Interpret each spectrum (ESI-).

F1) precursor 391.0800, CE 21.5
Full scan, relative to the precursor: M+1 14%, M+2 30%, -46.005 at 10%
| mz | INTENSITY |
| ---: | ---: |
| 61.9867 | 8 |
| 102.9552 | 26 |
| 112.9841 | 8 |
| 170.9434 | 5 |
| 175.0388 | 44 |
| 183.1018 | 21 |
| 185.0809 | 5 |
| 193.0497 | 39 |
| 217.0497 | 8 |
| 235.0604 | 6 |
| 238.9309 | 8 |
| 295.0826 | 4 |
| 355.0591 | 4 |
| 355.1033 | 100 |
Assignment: Ion formula C16H20ClO9-; adduct and structure open. (p = 0.98). Elutes at 57 s.
Fragment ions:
  175.0388 C10H7O3-
  183.1018 C10H15O3-
  185.0809 C9H13O4-
  193.0497 C10H9O4-
  235.0604 C12H11O5-
  295.0826 C14H15O7- (loss of C2H5ClO2)
  355.0591 C16H16ClO7- (loss of 2 H2O)
  355.1033 C16H19O9- (loss of HCl)

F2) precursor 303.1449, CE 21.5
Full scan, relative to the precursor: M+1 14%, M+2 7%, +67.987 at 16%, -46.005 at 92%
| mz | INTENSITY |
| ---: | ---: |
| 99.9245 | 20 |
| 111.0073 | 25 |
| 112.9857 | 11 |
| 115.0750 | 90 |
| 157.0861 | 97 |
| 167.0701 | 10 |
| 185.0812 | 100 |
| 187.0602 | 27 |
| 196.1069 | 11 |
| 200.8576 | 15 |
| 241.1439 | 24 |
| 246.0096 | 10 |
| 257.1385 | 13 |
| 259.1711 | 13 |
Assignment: Ion formula C14H23O7-; adduct and structure open. (p = 0.99). Elutes at 67 s.
Fragment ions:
  157.0861 C8H13O3-
  185.0812 C9H13O4-
  187.0602 C8H11O5-
  241.1439 C13H21O4- (loss of CH2O3)
  257.1385 C13H21O5- (loss of CH2O2)

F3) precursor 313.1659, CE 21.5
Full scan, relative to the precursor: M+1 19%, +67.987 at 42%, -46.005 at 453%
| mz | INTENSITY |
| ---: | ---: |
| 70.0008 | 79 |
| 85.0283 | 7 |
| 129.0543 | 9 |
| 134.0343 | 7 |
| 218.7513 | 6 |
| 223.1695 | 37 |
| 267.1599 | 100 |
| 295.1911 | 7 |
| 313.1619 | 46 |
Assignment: Ion formula C16H25O6-; adduct and structure open. Another ion of the same compound would help confirm this. (p = 0.97). Elutes at 67 s.
Fragment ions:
  223.1695 C14H23O2- (loss of C2H2O4)
  267.1599 C15H23O4- (loss of CH2O2)
  313.1619 C16H25O6- (precursor)

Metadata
Organism or sample type: Solanum lycopersicum
Acquired on: Thermo Q Exactive Plus Orbitrap
Preparation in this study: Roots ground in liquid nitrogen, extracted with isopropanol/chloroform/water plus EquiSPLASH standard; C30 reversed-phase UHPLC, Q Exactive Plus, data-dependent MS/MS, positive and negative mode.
Sample metadata: strain: Moneymaker; treatment: control (no waterlogging); extract: isopropanol/chloroform/methanol lipid extraction; material: roots; method: C30 reversed phase, negative mode
Project: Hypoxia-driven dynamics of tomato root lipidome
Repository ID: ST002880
